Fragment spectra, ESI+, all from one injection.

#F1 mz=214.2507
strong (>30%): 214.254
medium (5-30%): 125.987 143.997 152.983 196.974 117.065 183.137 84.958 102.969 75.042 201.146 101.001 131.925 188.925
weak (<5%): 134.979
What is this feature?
Unknown. RT = 3.8 min

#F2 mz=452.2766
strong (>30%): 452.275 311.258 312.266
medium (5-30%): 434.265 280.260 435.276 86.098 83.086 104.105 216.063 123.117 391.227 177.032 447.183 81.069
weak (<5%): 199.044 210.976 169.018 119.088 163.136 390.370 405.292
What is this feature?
[M+H]+ of LPE 16:1, C21H42NO7P (rule-based lipid annotation). RT = 3.9 min.
Annotated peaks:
81.069: C6H9+
83.086: C6H11+
123.117: C9H15+
216.063: C5H15NO6P+
311.258: C19H35O3+
434.265: C21H41NO6P+ (H2O lost)
452.275: C21H43NO7P+ precursor

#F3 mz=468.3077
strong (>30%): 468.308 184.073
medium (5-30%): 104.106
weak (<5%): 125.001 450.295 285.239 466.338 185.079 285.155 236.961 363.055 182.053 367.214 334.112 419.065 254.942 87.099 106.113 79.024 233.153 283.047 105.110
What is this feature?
lysophosphatidylcholine; LPC 14:0; C22H46NO7P; [M+H]+. RT = 3.7 min.
Annotated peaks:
104.106: C5H14NO+
184.073: C5H15NO4P+
450.295: C22H45NO6P+ (H2O lost)
468.308: C22H47NO7P+ precursor

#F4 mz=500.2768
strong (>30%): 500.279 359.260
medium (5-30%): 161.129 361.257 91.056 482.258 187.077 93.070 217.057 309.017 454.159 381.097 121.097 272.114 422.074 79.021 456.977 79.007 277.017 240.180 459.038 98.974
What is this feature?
Level 3: LPE 20:5 | C25H42NO7P | [M+H]+. Double-bond position and branching are not determined. RT = 3.8 min.
Annotated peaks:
93.070: C7H9+
500.279: C25H43NO7P+ precursor

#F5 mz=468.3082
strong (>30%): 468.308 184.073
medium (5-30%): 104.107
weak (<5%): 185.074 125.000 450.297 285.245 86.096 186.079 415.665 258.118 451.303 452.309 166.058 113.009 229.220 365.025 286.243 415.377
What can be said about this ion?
Level 3: LPC 14:0 | C22H46NO7P | [M+H]+. RT = 3.7 min.
Annotated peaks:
104.107: C5H14NO+
125.000: C2H6O4P+
184.073: C5H15NO4P+
450.297: C22H45NO6P+ (H2O lost)
468.308: C22H47NO7P+ precursor

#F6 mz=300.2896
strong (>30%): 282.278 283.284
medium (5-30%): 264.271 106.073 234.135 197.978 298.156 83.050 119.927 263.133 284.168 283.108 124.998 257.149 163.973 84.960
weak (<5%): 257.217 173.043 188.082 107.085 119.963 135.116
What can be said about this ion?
Ion C18H38NO2+, likely [M+H]+ of C18H37NO2; structure open. RT = 3.9 min.
Annotated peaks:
83.050: C5H7O+
282.278: C18H36NO+ (H2O lost)

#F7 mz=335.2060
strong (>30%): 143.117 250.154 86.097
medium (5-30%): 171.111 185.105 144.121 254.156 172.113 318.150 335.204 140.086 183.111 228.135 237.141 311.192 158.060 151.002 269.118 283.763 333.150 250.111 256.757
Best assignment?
Unassigned. RT = 2.0 min

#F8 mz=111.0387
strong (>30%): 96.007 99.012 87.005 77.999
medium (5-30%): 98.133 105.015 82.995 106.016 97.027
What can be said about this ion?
Unassigned. RT = 3.6 min

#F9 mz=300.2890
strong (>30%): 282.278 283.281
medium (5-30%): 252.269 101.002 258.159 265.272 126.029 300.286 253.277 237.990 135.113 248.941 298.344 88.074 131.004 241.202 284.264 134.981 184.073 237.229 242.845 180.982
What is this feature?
The ion is C18H38NO2+. RT = 3.9 min.
Annotated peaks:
252.269: C17H34N+ (CH4O2 lost)
282.278: C18H36NO+ (H2O lost)
300.286: C18H38NO2+ precursor

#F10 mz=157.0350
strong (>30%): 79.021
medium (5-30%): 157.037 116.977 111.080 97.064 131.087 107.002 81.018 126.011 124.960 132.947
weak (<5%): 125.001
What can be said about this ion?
The ion is C4H13O2S2+. RT = 2.3 min.
Annotated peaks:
79.021: C2H7OS+ (C2H6OS lost)

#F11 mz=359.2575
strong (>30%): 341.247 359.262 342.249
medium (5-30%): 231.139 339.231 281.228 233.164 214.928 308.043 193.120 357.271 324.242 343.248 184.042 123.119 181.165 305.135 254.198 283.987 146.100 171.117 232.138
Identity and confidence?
The ion is C23H35O3+. RT = 2.9 min.
Annotated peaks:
171.117: C13H15+
231.139: C15H19O2+
281.228: C21H29+ (C2H6O3 lost)
341.247: C23H33O2+ (H2O lost)

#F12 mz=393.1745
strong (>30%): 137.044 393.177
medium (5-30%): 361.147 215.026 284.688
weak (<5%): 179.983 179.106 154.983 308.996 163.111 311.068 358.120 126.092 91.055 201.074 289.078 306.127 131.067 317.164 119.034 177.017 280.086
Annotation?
Not annotated. RT = 2.4 min

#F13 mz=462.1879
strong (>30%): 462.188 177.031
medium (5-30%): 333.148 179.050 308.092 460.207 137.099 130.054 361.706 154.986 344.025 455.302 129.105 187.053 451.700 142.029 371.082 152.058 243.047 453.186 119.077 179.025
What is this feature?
Not annotated. RT = 2.4 min

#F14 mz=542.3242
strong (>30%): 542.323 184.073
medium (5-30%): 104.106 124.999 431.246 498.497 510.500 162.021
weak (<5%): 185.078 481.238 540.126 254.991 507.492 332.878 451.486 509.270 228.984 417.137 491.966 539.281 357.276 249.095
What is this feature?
Lipid: LPC 20:5 (C28H48NO7P, [M+H]+). RT = 3.8 min.
Annotated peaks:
104.106: C5H14NO+
124.999: C2H6O4P+
184.073: C5H15NO4P+
357.276: C24H37O2+
542.323: C28H49NO7P+ precursor

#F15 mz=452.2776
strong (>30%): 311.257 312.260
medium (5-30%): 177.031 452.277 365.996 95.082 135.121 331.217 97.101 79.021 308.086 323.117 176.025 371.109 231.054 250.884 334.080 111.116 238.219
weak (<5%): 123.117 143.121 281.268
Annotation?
LPE 16:1, C21H42NO7P, [M+H]+; lysophosphatidylethanolamine by its class-specific fragments. RT = 3.7 min.
Annotated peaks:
97.101: C7H13+
111.116: C8H15+
123.117: C9H15+
177.031: C6H10O4P+
311.257: C19H35O3+
452.277: C21H43NO7P+ precursor

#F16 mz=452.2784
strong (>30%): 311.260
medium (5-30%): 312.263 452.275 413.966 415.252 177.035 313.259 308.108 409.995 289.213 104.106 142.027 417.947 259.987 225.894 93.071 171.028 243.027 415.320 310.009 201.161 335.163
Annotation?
Fragments are those of a lysophosphatidylethanolamine. Mass fits LPE 16:1, C21H42NO7P, as [M+H]+. RT = 3.7 min.
Annotated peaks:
93.071: C7H9+
452.275: C21H43NO7P+ precursor

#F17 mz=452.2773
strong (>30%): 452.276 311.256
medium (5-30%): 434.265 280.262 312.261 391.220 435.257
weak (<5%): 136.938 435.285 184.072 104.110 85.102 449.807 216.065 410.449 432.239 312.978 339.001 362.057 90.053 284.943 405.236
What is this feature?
Level 3: LPE 16:1 | C21H42NO7P | [M+H]+. RT = 3.9 min.
Annotated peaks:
280.262: C18H34NO+
311.256: C19H35O3+
434.265: C21H41NO6P+ (H2O lost)
452.276: C21H43NO7P+ precursor

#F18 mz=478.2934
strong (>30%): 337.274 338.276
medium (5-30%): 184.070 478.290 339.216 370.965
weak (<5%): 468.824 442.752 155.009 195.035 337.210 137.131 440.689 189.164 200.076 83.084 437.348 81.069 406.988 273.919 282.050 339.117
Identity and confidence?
The ion is C23H45NO7P+. Class: Glycerophospholipids. RT = 4.0 min.
Annotated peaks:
337.274: C21H37O3+
478.290: C23H45NO7P+ precursor

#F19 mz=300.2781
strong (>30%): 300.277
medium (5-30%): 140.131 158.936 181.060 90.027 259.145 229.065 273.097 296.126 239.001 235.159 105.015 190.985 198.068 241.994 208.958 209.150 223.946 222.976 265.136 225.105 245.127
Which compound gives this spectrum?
No annotation. RT = 2.5 min

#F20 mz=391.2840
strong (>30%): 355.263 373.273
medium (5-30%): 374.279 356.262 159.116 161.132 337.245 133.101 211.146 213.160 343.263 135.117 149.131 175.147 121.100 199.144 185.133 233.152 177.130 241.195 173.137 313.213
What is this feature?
The ion is C24H39O4+. RT = 2.9 min.
Annotated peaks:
133.101: C10H13+
135.117: C10H15+
149.131: C11H17+
159.116: C12H15+
161.132: C12H17+
175.147: C13H19+
185.133: C14H17+
211.146: C16H19+
233.152: C15H21O2+
241.195: C18H25+
313.213: C21H29O2+ (C3H10O2 lost)
343.263: C23H35O2+ (CH4O2 lost)
355.263: C24H35O2+ (2 H2O lost)
373.273: C24H37O3+ (H2O lost)

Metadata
Source: Mus musculus
Mass spectrometer: maXis
Preparation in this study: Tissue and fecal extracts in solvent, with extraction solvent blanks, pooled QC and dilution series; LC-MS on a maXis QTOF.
Title: CalTech murine model autism study
